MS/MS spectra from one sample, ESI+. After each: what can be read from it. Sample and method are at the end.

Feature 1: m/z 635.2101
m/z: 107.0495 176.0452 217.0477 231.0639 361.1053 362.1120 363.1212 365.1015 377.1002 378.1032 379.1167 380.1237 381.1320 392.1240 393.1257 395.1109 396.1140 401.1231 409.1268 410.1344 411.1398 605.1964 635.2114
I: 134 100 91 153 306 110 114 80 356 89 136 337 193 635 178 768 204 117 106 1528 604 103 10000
ion: [C7H7O+] - [C10H10NaO4+] [C11H12NaO4+] [C20H18NaO5+] - [C20H20NaO5+] [C19H18NaO6+] [C20H18NaO6+] - [C20H20NaO6+] [C20H21NaO6+•] [C20H22NaO6+] [C21H21NaO6+•] - [C20H20NaO7+] - [C19H22NaO8+] [C21H22NaO7+] [C21H23NaO7+•] - - [C32H36NaO12+ precursor]
Interpretation: Likely formula C32H36O12 ([M+Na]+, ion C32H36NaO12+). Estimated probability 0.99. Observed at 841 s.
Ranked candidates for C32H36O12 [M+Na]+: COc1cc(C(=O)C(CO)Oc2c(OC)cc(C3Oc4c(OC)cc(C=CCO)cc4C3CO)cc2OC)cc(OC)c1O (in silico) (0.17); something else (0.83)

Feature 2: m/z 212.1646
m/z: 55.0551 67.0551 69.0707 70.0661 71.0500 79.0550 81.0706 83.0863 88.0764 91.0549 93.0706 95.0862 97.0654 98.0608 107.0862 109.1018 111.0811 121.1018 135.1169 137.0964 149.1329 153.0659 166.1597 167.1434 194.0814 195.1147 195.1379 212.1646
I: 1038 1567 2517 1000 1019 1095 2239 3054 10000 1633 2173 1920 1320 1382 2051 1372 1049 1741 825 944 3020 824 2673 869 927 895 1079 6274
ion: [C4H7+] [C5H7+] [C5H9+] [C4H8N+] [C4H7O+] [C6H7+] [C6H9+] [C6H11+] [C4H10NO+] [C7H7+] [C7H9+] [C7H11+] [C6H9O+] [C5H8NO+] [C8H11+] [C8H13+] [C7H11O+] [C9H13+ loss of C3H9NO2] [C10H15+ loss of C2H7NO2] [C9H13O+ loss of C3H9NO] [C11H17+ loss of CH5NO2] - [C11H20N+ loss of CH2O2] [C11H19O+ loss of CH3NO] - - [C12H19O2+ loss of NH3] [C12H22NO2+ precursor]
Interpretation: Ion formula C12H22NO2+; adduct and structure open. Estimated probability 0.99. Observed at 841 s.

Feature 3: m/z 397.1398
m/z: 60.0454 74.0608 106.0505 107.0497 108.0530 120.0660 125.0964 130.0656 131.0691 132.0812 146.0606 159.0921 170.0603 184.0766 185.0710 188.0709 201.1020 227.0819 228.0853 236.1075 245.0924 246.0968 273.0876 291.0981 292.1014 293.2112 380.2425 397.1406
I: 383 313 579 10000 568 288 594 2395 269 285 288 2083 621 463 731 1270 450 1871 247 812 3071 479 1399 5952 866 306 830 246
ion: - - [C3H8NO3+] [C7H7O+] - - [C8H13O+] [C9H8N+] - - - [C10H11N2+] [C11H8NO+] [C12H10NO+] [C11H9N2O+] [C11H10NO2+] - [C13H11N2O2+] - [C16H14NO+] [C13H13N2O3+] - [C14H13N2O4+] [C14H15N2O5+] - - - [C21H21N2O6+ precursor]
Interpretation: Likely formula C21H20N2O6 ([M+H]+, ion C21H21N2O6+). Likely class: Carboxylic acids and derivatives. Estimated probability 0.99. Observed at 845 s.

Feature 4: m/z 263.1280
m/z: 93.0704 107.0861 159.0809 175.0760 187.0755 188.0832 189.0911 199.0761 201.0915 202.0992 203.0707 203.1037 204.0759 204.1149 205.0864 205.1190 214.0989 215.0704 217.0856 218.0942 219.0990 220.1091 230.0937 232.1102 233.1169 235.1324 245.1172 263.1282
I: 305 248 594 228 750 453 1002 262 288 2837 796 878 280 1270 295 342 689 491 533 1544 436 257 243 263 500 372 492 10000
ion: [C7H9+] [C8H11+] [C11H11O+] [C11H11O2+ loss of C4H8O2] [C12H11O2+ loss of C3H8O2] [C12H12O2+•] [C12H13O2+ loss of C3H6O2] [C13H11O2+ loss of C2H8O2] [C13H13O2+ loss of C2H6O2] [C13H14O2+•] [C12H11O3+ loss of C3H8O] - - [C13H16O2+•] [C12H13O3+ loss of C3H6O] - [C14H14O2+•] [C13H11O3+ loss of C2H8O] - [C13H14O3+•] - - - - - - - [C15H19O4+ precursor]
Interpretation: Ion formula C15H19O4+; adduct and structure open. Estimated probability 1.00. Observed at 846 s.

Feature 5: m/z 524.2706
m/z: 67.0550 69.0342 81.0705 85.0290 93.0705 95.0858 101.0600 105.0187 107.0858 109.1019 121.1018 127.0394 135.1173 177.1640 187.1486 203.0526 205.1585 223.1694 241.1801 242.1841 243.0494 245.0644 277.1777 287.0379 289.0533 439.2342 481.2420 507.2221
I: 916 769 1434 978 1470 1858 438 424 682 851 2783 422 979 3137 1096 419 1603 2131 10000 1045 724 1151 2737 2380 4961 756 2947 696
ion: [C5H7+] [C4H5O+] [C6H9+] [C4H5O2+] [C7H9+] [C7H11+] [C5H9O2+] [C3H5O4+] [C8H11+] [C8H13+] [C9H13+] [C6H7O3+] [C10H15+] [C13H21+] [C14H19+] - - [C14H23O2+] [C14H25O3+] - - - - - - - - -
Interpretation: Likely formula C23H38O12 ([M+NH4]+, ion C23H42NO12+). Estimated probability 0.97. Observed at 846 s.

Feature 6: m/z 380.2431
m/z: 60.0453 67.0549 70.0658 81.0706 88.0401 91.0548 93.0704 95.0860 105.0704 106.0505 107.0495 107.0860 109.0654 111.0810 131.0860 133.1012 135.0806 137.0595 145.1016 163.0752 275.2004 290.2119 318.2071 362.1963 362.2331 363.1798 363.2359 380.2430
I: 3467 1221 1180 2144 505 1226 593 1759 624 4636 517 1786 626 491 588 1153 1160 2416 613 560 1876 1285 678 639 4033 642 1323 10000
ion: [C2H6NO+] [C5H7+] [C4H8N+] [C6H9+] [C3H6NO2+] [C7H7+] [C7H9+] [C7H11+] [C8H9+] [C3H8NO3+] [C7H7O+] [C8H11+] [C7H9O+] [C7H11O+] [C10H11+] [C10H13+] [C9H11O+] [C8H9O2+] [C11H13+] [C10H11O2+] - [C18H28NO2+ loss of C3H6O3] [C19H28NO3+ loss of C2H6O2] - [C21H32NO4+ loss of H2O] - - [C21H34NO5+ precursor]
Interpretation: Ion formula C21H34NO5+; adduct and structure open. Estimated probability 0.99. Observed at 846 s.

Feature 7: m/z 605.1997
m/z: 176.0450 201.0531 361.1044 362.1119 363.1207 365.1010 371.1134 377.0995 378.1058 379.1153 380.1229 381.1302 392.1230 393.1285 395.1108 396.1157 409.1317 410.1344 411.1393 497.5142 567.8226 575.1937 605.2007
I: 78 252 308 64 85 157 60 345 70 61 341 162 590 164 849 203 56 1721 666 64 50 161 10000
ion: - [C10H10NaO3+] - - [C20H20NaO5+] [C19H18NaO6+] - - - - - - - - [C20H20NaO7+] - - [C21H23NaO7+•] - - - - [C31H34NaO11+ precursor]
Interpretation: Likely formula C31H34O11 ([M+Na]+, ion C31H34NaO11+). Likely class: 2-arylbenzofuran flavonoids. Estimated probability 0.99. Observed at 848 s.
Ranked candidates for C31H34O11 [M+Na]+: COc1cc(C(=O)C(CO)Oc2c(OC)cc(C3Oc4c(OC)cc(C=CCO)cc4C3CO)cc2OC)ccc1O (in silico) (0.18); something else (0.82)

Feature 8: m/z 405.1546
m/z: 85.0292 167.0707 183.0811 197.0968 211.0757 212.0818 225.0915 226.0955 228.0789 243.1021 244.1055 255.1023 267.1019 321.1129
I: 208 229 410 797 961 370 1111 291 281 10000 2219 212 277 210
ion: - - [C13H11O+] [C14H13O+] [C14H11O2+] - [C15H13O2+] - - [C15H15O3+] - - - -
Interpretation: Likely formula C21H24O8 ([M+H]+, ion C21H25O8+). Estimated probability 0.86. Observed at 849 s.

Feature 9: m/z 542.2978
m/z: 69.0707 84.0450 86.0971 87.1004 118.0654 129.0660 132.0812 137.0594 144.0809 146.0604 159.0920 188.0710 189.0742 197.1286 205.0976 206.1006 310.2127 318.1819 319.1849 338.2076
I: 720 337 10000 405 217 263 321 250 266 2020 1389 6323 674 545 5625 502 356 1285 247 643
ion: [C5H9+] - [C5H12N+] - - - - - - [C9H8NO+] [C10H11N2+] [C11H10NO2+] - [C10H17N2O2+] [C11H13N2O2+] - - [C17H24N3O3+] - -
Interpretation: Likely formula C28H39N5O6 ([M+H]+, ion C28H40N5O6+). Likely class: Polypeptides. Estimated probability 0.99. Observed at 849 s.

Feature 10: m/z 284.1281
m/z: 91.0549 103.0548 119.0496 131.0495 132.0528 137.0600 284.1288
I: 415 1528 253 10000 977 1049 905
ion: [C7H7+] [C8H7+] - [C9H7O+] - [C8H9O2+] [C17H18NO3+ precursor]
Interpretation: Ion formula C17H18NO3+; adduct and structure open. Likely class: Cinnamic acids and derivatives. Estimated probability 1.00. Observed at 850 s.

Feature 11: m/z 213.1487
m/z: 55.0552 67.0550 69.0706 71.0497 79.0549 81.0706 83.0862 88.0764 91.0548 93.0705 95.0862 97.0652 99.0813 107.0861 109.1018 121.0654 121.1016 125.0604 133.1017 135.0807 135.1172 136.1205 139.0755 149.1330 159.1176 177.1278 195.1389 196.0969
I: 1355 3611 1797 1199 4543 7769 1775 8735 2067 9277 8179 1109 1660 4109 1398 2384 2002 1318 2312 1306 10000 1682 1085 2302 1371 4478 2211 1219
ion: [C4H7+] [C5H7+] [C5H9+] [C4H7O+] [C6H7+] [C6H9+] [C6H11+] - [C7H7+] [C7H9+] [C7H11+] [C6H9O+] [C6H11O+] [C8H11+] [C8H13+] - [C9H13+ loss of C3H8O3] [C7H9O2+ loss of C5H12O] [C10H13+ loss of C2H8O3] [C9H11O+ loss of C3H10O2] [C10H15+ loss of C2H6O3] - [C8H11O2+ loss of C4H10O] [C11H17+ loss of CH2O2 + H2O] [C12H15+ loss of 3 H2O] [C12H17O+ loss of 2 H2O] [C12H19O2+ loss of H2O] -
Interpretation: Ion formula C12H21O3+; adduct and structure open. Estimated probability 1.00. Observed at 851 s.

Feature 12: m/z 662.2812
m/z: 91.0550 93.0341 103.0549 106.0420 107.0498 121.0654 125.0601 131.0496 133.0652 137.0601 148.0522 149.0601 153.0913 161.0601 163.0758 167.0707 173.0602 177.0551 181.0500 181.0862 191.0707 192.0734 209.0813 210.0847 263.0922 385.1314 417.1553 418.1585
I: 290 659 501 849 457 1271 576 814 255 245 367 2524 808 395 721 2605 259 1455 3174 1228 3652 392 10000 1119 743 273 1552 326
ion: - [C6H5O+] [C8H7+] - [C7H7O+] [C8H9O+] [C7H9O2+] [C9H7O+] - - - [C9H9O2+] [C9H13O2+] - [C10H11O2+] [C9H11O3+] - [C10H9O3+] [C9H9O4+] [C10H13O3+] [C11H11O3+] - [C11H13O4+] - [C14H15O5+] - [C22H25O8+] -
Interpretation: Likely formula C33H40O13 ([M+NH4]+, ion C33H44NO13+). Estimated probability 0.99. Observed at 851 s.

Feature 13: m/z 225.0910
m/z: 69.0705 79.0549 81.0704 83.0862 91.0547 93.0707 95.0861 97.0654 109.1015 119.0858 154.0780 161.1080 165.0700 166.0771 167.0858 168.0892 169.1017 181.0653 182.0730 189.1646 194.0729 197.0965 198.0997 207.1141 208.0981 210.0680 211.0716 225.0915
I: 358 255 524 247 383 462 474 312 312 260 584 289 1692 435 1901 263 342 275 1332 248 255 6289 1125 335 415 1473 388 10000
ion: - [C6H7+] - - [C7H7+] [C7H9+] - - - - - - [C13H9+ loss of C2H4O2] - [C13H11+ loss of C2H2O2] - [C13H13+ loss of C2O2] [C13H9O+ loss of C2H4O] [C13H10O+•] - - [C14H13O+ loss of CO] - - - [C14H10O2+•] - [C15H13O2+ precursor]
Interpretation: Ion formula C15H13O2+; adduct and structure open. Estimated probability 1.00. Observed at 852 s.

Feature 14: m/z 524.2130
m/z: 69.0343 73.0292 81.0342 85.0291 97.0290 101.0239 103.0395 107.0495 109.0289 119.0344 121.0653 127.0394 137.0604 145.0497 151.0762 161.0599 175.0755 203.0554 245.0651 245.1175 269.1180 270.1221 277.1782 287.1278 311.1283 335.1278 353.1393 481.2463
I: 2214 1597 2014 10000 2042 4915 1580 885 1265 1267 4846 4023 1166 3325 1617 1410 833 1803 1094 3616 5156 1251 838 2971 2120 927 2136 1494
ion: [C4H5O+] [C3H5O2+] [C5H5O+] [C4H5O2+] [C5H5O2+] [C4H5O3+] [C4H7O3+] [C7H7O+] [C6H5O2+] [C4H7O4+] [C8H9O+] [C6H7O3+] [C8H9O2+] [C6H9O4+] [C9H11O2+] [C10H9O2+] [C11H11O2+] [C8H11O6+] - [C15H17O3+] [C17H17O3+] - - - [C19H19O4+] - - -
Interpretation: Likely formula C25H30O11 ([M+NH4]+, ion C25H34NO11+). Estimated probability 0.99. Observed at 852 s.
Ranked candidates for C25H30O11 [M+NH4]+: COC(=O)CC(=O)OCC1OC(Oc2cc(CCc3cccc(O)c3)cc(OC)c2)C(O)C(O)C1O (in silico) (0.14); something else (0.86)

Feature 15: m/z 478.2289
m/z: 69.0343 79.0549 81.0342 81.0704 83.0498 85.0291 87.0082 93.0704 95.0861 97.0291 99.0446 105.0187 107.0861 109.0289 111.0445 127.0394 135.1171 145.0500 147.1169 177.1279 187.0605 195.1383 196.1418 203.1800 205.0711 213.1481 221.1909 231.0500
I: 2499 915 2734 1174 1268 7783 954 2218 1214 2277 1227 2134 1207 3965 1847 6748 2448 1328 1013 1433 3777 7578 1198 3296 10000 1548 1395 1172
ion: [C4H5O+] [C6H7+] [C5H5O+] [C6H9+] [C5H7O+] [C4H5O2+] [C3H3O3+] [C7H9+] [C7H11+] [C5H5O2+] [C5H7O2+] [C3H5O4+] [C8H11+] [C6H5O2+] [C6H7O2+] [C6H7O3+] [C10H15+] [C6H9O4+] [C11H15+] [C12H17O+] [C8H11O5+] [C12H19O2+] - [C15H23+] [C8H13O6+] - [C15H25O+] [C9H11O7+]
Interpretation: Likely formula C21H32O11 ([M+NH4]+, ion C21H36NO11+). Estimated probability 0.99. Observed at 852 s.

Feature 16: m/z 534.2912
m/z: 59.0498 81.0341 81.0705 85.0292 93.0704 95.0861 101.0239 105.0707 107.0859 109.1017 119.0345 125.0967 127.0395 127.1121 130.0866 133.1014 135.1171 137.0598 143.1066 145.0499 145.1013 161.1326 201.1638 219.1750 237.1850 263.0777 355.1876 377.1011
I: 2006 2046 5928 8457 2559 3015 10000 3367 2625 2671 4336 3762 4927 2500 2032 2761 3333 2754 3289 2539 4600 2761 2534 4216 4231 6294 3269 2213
ion: [C3H7O+] [C5H5O+] [C6H9+] [C4H5O2+] [C7H9+] [C7H11+] [C4H5O3+] [C8H9+] [C8H11+] [C8H13+] [C4H7O4+] [C8H13O+] [C6H7O3+] [C8H15O+] - [C10H13+] [C10H15+] [C8H9O2+] [C8H15O2+] [C6H9O4+] [C11H13+] [C12H17+] [C15H21+] [C15H23O+] [C15H25O2+] [C10H15O8+] - -
Interpretation: Ion formula C25H44NO11+; adduct and structure open. Estimated probability 0.99. Observed at 853 s.

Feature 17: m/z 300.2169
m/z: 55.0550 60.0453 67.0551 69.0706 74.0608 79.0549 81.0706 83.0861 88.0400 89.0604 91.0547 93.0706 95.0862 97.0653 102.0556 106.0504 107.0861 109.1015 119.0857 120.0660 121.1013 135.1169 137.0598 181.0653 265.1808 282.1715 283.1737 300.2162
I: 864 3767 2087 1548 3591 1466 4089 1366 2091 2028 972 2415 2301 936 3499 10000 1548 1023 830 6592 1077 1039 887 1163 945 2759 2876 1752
ion: [C4H7+] [C2H6NO+] [C5H7+] [C5H9+] [C3H8NO+] [C6H7+] [C6H9+] [C6H11+] [C3H6NO2+] - - [C7H9+] [C7H11+] [C6H9O+] [C4H8NO2+] [C3H8NO3+] [C8H11+] [C8H13+] - [C4H10NO3+] [C9H13+] [C10H15+] - - - - - [C16H30NO4+ precursor]
Interpretation: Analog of FA 14:1 amide of threonine; mass difference -28.0313, -C2H4. That gives C16H29NO4 ([M+H]+). The link is tentative. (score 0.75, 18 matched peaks). Observed at 853 s.

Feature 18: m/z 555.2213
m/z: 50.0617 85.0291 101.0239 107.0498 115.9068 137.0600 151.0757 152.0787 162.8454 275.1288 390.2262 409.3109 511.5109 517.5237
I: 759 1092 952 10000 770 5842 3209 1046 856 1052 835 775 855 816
ion: - [C4H5O2+] [C4H5O3+] [C7H7O+] - [C8H9O2+] [C9H11O2+] - - [C16H19O4+] - - - -
Interpretation: Likely formula C25H40O11 ([M+K]+, ion C25H40KO11+). This ion alone may not settle the call. Estimated probability 0.91. Observed at 853 s.

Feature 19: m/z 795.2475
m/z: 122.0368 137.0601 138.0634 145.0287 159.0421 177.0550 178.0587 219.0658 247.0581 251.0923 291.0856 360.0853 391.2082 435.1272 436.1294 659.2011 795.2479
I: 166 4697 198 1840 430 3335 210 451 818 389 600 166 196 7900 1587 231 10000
ion: - [C8H9O2+] - [C9H5O2+] [C8H8NaO2+] [C10H9O3+] - [C12H11O4+] [C11H12NaO5+] [C13H15O5+] [C13H16NaO6+] - - [C19H24NaO10+] - - [C38H44NaO17+ precursor]
Interpretation: Likely formula C38H44O17 ([M+Na]+, ion C38H44NaO17+). Estimated probability 0.92. Observed at 855 s.

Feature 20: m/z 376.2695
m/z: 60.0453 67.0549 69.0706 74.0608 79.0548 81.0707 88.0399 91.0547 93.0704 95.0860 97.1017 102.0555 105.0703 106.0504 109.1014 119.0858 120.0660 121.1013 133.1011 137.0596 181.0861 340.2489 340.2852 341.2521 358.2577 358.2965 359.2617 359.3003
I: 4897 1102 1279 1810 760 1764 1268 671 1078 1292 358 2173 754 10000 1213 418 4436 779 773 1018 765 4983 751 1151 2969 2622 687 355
ion: [C2H6NO+] [C5H7+] [C5H9+] [C3H8NO+] [C6H7+] [C6H9+] [C3H6NO2+] [C7H7+] [C7H9+] [C7H11+] - [C4H8NO2+] [C8H9+] [C3H8NO3+] [C8H13+] [C9H11+] [C4H10NO3+] [C9H13+] [C10H13+] [C8H9O2+] [C10H13O3+] [C19H34NO4+ loss of 2 H2O] - - - - - -
Interpretation: Likely formula C19H37NO6 ([M+H]+, ion C19H38NO6+). Estimated probability 0.97. Observed at 855 s.

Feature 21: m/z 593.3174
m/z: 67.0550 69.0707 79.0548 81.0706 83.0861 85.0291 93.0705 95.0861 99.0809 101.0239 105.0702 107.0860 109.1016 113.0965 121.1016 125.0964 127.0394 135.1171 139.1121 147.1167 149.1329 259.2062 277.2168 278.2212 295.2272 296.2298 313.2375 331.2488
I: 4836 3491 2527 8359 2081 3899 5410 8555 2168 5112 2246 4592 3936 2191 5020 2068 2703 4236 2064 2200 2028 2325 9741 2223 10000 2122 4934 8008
ion: [C5H7+] [C5H9+] [C6H7+] [C6H9+] [C6H11+] [C4H5O2+] [C7H9+] [C7H11+] [C6H11O+] [C4H5O3+] [C8H9+] [C8H11+] [C8H13+] [C7H13O+] [C9H13+] [C8H13O+] [C6H7O3+] [C10H15+] [C9H15O+] [C11H15+] [C11H17+] [C18H27O+] [C18H29O2+] - [C18H31O3+] - - [C18H35O5+]
Interpretation: Tentative composition C28H49O13+. Estimated probability 0.65. Observed at 856 s.

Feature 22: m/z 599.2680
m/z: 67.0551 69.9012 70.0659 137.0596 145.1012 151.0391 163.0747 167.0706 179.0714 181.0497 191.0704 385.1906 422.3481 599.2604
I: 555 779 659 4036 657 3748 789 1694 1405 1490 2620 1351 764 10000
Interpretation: Unassigned. Observed at 856 s.

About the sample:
Sample origin: Cyrtopodium glutiniferum
Acquired on: Q Exactive Plus
Preparation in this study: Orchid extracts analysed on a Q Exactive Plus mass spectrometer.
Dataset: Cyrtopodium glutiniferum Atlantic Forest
